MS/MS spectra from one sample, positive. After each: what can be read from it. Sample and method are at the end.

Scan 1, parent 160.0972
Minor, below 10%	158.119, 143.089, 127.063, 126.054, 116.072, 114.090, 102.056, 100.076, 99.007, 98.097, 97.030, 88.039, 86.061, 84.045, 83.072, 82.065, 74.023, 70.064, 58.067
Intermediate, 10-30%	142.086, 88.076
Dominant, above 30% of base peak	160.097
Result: The ion is C7H14NO3+. RT 18 s.
Candidates, with the chance of each: 0.06 4-hydroxy-1,1-dimethyl-3-pyrrolidin-1-iumcarboxylic acid, C[N+]1(C)CC(O)C(C(=O)O)C1 as [M]+; 0.04 3-hydroxy-1,1-dimethylpyrrolidin-1-ium-2-carboxylate, C[N+]1(C)CCC(O)C1C(=O)[O-] as [M+H]+; 0.90 none of these
Assigned peaks: 70.064 C4H8N+ loss of C3H6O3; 74.023 C2H4NO2+ loss of C5H10O; 82.065 C5H8N+ loss of C2H6O3; 84.045 C4H6NO+ loss of C3H8O2; 88.039 C3H6NO2+ loss of C4H8O; 88.076 C4H10NO+ loss of C3H4O2; 98.097 C6H12N+ loss of CH2O3; 100.076 C5H10NO+ loss of C2H4O2; 102.056 C4H8NO2+ loss of C3H6O; 116.072 C5H10NO2+ loss of C2H4O; 142.086 C7H12NO2+ loss of H2O; 160.097 C7H14NO3+ (precursor)

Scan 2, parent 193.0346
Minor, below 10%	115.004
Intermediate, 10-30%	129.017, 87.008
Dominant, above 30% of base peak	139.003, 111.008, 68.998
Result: [M+H]+ of Citric acid (C6H8O7); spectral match. O=C(O)CC(O)(CC(=O)O)C(=O)O. (Carboxylic acids and derivatives). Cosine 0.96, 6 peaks. RT 19 s.
Assigned peaks: 68.998 C3HO2+; 87.008 C3H3O3+; 111.008 C5H3O3+ loss of CH6O4

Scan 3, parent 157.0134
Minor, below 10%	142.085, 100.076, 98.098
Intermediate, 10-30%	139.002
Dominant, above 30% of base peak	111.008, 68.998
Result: The ion is C6H5O5+. RT 20 s.
Assigned peaks: 68.998 C3HO2+ loss of C3H4O3; 111.008 C5H3O3+ loss of CH2O2

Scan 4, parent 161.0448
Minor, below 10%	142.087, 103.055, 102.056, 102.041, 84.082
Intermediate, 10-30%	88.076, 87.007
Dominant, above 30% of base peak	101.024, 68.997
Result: Likely formula C6H8O5 ([M+H]+, ion C6H9O5+). RT 28 s.
Candidates for C6H8O5 [M+H]+, with the chance of each: 0.17 Dimethyl 2-oxosuccinate, COC(=O)CC(=O)C(=O)OC; 0.05 5-methoxy-3,5-dioxopentanoic acid, COC(=O)CC(=O)CC(=O)O; 0.04 3-O-acetyl 1-O-methyl propanedioate, COC(=O)CC(=O)OC(C)=O; 0.74 none of these
Assigned peaks: 68.997 C3HO2+ loss of C3H8O3; 87.007 C3H3O3+ loss of C3H6O2; 101.024 C4H5O3+ loss of C2H4O2

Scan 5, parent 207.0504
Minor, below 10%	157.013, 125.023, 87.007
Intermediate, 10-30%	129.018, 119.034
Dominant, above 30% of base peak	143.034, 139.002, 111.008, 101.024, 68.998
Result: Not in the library, but it fragments like Citric acid (O=C(O)CC(O)(CC(=O)O)C(=O)O) offset by +14.0157 = +CH2. That gives C7H10O7 ([M+H]+). The formula is firmer than the structure. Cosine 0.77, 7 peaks. RT 28 s.
Assigned peaks: 68.998 C3HO2+; 87.007 C3H3O3+; 101.024 C4H5O3+; 111.008 C5H3O3+ loss of C2H8O4; 125.023 C6H5O3+ loss of CH6O4; 129.018 C5H5O4+ loss of C2H6O3; 143.034 C6H7O4+ loss of CH2O2 + H2O; 157.013 C6H5O5+ loss of CH6O2

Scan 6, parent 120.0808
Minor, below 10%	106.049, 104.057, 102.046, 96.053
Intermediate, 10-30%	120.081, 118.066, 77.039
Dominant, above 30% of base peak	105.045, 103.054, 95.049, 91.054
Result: The ion is C8H10N+. RT 32 s.
Assigned peaks: 77.039 C6H5+ loss of C2H5N; 91.054 C7H7+ loss of CH3N; 103.054 C8H7+ loss of NH3; 120.081 C8H10N+ (precursor)

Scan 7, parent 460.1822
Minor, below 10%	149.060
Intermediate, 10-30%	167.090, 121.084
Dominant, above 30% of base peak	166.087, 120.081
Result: The ion is C20H30NO11+. Likely class: Carboxylic acids and derivatives. RT 32 s.
Assigned peaks: 120.081 C8H10N+; 149.060 C9H9O2+; 166.087 C9H12NO2+

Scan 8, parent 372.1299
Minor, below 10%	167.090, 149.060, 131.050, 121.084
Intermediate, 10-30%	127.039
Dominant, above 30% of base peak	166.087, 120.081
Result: The ion is C16H22NO9+. Likely class: Carboxylic acids and derivatives. RT 32 s.
Assigned peaks: 120.081 C8H10N+; 127.039 C6H7O3+; 131.050 C9H7O+; 149.060 C9H9O2+; 166.087 C9H12NO2+

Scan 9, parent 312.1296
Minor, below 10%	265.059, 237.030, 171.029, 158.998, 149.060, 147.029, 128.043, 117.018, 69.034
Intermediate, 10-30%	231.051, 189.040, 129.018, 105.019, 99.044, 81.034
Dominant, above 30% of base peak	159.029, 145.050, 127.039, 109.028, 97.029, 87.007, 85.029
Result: Likely formula C11H18O9 ([M+NH4]+, ion C11H22NO9+). RT 36 s.
Candidates for C11H18O9 [M+NH4]+, with the chance of each: 0.19 CCOC1OC(COC(=O)CC(=O)O)C(O)C(O)C1O (in silico); 0.81 none of these
Assigned peaks: 69.034 C4H5O+; 81.034 C5H5O+; 85.029 C4H5O2+; 87.007 C3H3O3+; 97.029 C5H5O2+; 99.044 C5H7O2+; 105.019 C3H5O4+; 109.028 C6H5O2+; 117.018 C4H5O4+; 127.039 C6H7O3+; 129.018 C5H5O4+; 145.050 C6H9O4+; 147.029 C5H7O5+; 149.060 C9H9O2+; 159.029 C6H7O5+; 171.029 C7H7O5+; 231.051 C9H11O7+ loss of C2H11NO2

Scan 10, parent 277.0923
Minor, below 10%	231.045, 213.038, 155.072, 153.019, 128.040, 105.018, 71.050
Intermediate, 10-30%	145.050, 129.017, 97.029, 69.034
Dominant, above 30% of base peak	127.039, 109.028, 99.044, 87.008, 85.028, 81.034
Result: The ion is C11H17O8+. RT 37 s.
Assigned peaks: 69.034 C4H5O+; 71.050 C4H7O+; 81.034 C5H5O+; 85.028 C4H5O2+; 87.008 C3H3O3+; 97.029 C5H5O2+; 99.044 C5H7O2+; 105.018 C3H5O4+; 109.028 C6H5O2+; 127.039 C6H7O3+; 145.050 C6H9O4+

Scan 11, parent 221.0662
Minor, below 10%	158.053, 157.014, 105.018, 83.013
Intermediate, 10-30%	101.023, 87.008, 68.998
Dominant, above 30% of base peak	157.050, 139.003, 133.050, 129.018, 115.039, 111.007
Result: Likely formula C8H12O7 ([M+H]+, ion C8H13O7+). Likely class: Carboxylic acids and derivatives. RT 48 s.
Candidates for C8H12O7 [M+H]+, with the chance of each: 0.12 2-(2-ethoxy-2-oxoethyl)-2-hydroxybutanedioic acid, CCOC(=O)CC(O)(CC(=O)O)C(=O)O; 0.88 none of these
Assigned peaks: 68.998 C3HO2+; 83.013 C4H3O2+; 87.008 C3H3O3+; 101.023 C4H5O3+; 105.018 C3H5O4+; 111.007 C5H3O3+; 115.039 C5H7O3+; 129.018 C5H5O4+ loss of C3H8O3; 133.050 C5H9O4+ loss of C3H4O3; 157.014 C6H5O5+ loss of C2H8O2; 157.050 C7H9O4+ loss of CH2O2 + H2O

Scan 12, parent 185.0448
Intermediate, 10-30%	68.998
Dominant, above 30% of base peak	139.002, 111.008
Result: The ion is C8H9O5+. RT 51 s.
Assigned peaks: 68.998 C3HO2+; 111.008 C5H3O3+ loss of C3H6O2

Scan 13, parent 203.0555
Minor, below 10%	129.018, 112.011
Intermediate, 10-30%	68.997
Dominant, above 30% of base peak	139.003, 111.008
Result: The ion is C8H11O6+. Likely class: Carboxylic acids and derivatives. RT 52 s.
Assigned peaks: 68.997 C3HO2+; 111.008 C5H3O3+ loss of C3H8O3; 129.018 C5H5O4+ loss of C3H6O2

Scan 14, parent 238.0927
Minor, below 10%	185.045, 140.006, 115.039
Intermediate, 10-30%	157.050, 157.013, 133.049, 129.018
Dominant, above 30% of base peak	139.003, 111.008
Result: Likely formula C8H12O7 ([M+NH4]+, ion C8H16NO7+). Likely class: Carboxylic acids and derivatives. RT 53 s.
Candidates for C8H12O7 [M+NH4]+, with the chance of each: 0.24 2-(2-ethoxy-2-oxoethyl)-2-hydroxybutanedioic acid, CCOC(=O)CC(O)(CC(=O)O)C(=O)O; 0.06 3-ethoxycarbonyl-3-hydroxypentanedioic acid, CCOC(=O)C(O)(CC(=O)O)CC(=O)O; 0.70 none of these
Assigned peaks: 111.008 C5H3O3+; 115.039 C5H7O3+; 129.018 C5H5O4+; 133.049 C5H9O4+; 157.013 C6H5O5+ loss of C2H11NO2; 157.050 C7H9O4+ loss of CH7NO3; 185.045 C8H9O5+ loss of 2 H2O + NH3

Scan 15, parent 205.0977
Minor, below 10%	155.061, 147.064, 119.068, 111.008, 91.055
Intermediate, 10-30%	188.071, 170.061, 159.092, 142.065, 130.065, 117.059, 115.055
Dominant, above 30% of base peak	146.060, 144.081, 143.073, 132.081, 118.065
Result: Neutral formula C11H12N2O2 ([M+H]+); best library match Tryptophan, SMILES NC(Cc1c[nH]c2ccccc12)C(=O)O. Stereochemistry is not determined. Compound class: Indoles and derivatives. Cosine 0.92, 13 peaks. RT 55 s.
Assigned peaks: 91.055 C7H7+; 115.055 C9H7+ loss of C2H6N2O2; 118.065 C8H8N+ from *c1c[nH]c2ccccc12; 130.065 C9H8N+ indolylmethyl (quinolinium); 132.081 C9H10N+ from *Cc1c[nH]c2ccccc12; 142.065 C10H8N+ loss of CH5NO2; 143.073 C10H9N+•; 144.081 C10H10N+ loss of CH3NO2; 146.060 C9H8NO+ loss of C2H5NO; 159.092 C10H11N2+ tryptophan immonium; 170.061 C11H8NO+ loss of H2O + NH3; 188.071 C11H10NO2+ loss of NH3

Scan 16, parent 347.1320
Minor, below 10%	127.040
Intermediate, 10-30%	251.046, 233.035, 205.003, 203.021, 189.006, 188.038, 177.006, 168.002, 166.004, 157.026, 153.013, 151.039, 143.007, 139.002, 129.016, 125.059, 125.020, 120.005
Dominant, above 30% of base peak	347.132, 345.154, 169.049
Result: Unknown. RT 60 s.

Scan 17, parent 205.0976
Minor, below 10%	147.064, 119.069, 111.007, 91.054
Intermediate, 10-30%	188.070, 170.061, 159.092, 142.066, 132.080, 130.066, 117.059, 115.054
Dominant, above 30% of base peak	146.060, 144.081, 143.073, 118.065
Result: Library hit: Tryptophan; C11H12N2O2; [M+H]+; NC(Cc1c[nH]c2ccccc12)C(=O)O. Compound class: Organoheterocyclic compounds / Indoles and derivatives. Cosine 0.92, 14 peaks. RT 64 s.
Assigned peaks: 91.054 C7H7+; 115.054 C9H7+ loss of C2H6N2O2; 118.065 C8H8N+ from *c1c[nH]c2ccccc12; 130.066 C9H8N+ indolylmethyl (quinolinium); 132.080 C9H10N+ from *Cc1c[nH]c2ccccc12; 142.066 C10H8N+ loss of CH5NO2; 143.073 C10H9N+•; 144.081 C10H10N+ loss of CH3NO2; 146.060 C9H8NO+ loss of C2H5NO; 159.092 C10H11N2+ tryptophan immonium; 188.070 C11H10NO2+ loss of NH3

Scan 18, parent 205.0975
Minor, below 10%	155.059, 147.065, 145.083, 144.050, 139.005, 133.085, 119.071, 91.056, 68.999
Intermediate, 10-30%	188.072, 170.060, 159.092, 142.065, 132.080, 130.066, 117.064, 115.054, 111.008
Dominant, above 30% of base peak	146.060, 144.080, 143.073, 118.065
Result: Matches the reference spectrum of Tryptophan. Formula C11H12N2O2, ion [M+H]+, structure NC(Cc1c[nH]c2ccccc12)C(=O)O. Class: Organoheterocyclic compounds / Indoles and derivatives. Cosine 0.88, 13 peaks. RT 65 s.
Assigned peaks: 115.054 C9H7+ loss of C2H6N2O2; 118.065 C8H8N+ from *c1c[nH]c2ccccc12; 130.066 C9H8N+ indolylmethyl (quinolinium); 132.080 C9H10N+ from *Cc1c[nH]c2ccccc12; 142.065 C10H8N+ loss of CH5NO2; 143.073 C10H9N+•; 144.080 C10H10N+ loss of CH3NO2; 146.060 C9H8NO+ loss of C2H5NO; 159.092 C10H11N2+ tryptophan immonium; 170.060 C11H8NO+ loss of H2O + NH3

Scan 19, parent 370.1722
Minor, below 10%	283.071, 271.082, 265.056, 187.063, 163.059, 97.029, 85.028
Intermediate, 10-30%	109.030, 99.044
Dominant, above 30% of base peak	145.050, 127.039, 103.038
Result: Likely formula C14H24O10 ([M+NH4]+, ion C14H28NO10+). Likely class: Saccharolipids. RT 74 s.
Candidates for C14H24O10 [M+NH4]+, with the chance of each: 0.23 CCOC1OC(COC(=O)CC(C)(O)CC(=O)O)C(O)C(O)C1O; 0.07 CCOC1OC(CO)C(OC(=O)CC(C)(O)CC(=O)O)C(O)C1O; 0.70 none of these
Assigned peaks: 85.028 C4H5O2+; 97.029 C5H5O2+; 99.044 C5H7O2+; 103.038 C4H7O3+; 127.039 C6H7O3+; 145.050 C6H9O4+; 163.059 C6H11O5+; 271.082 C12H15O7+ loss of C2H13NO3

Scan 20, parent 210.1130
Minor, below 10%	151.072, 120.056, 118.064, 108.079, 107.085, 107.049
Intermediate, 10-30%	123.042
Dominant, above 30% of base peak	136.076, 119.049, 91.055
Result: C11H15NO3, seen as [M+H]+; assigned to Tyrosine ethyl ester, CCOC(=O)C(N)Cc1ccc(O)cc1. Likely class: Carboxylic acids and derivatives. RT 86 s.
Candidates for C11H15NO3 [M+H]+, with the chance of each: 0.93 Tyrosine ethyl ester, CCOC(=O)C(N)Cc1ccc(O)cc1; 0.07 none of these
Assigned peaks: 91.055 C7H7+ benzyl/tropylium; 107.049 C7H7O+ hydroxybenzyl; 107.085 C8H11+; 119.049 C8H7O+ loss of C3H9NO2; 136.076 C8H10NO+ tyrosine immonium

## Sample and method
Source given for the study: food metagenome
Mass spectrometer: maXis
Material: food and beverage
Method: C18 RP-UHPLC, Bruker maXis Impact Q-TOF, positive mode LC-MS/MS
Extract: ethanol
Dataset: Global Foodomics dataset 3500
Keywords: food
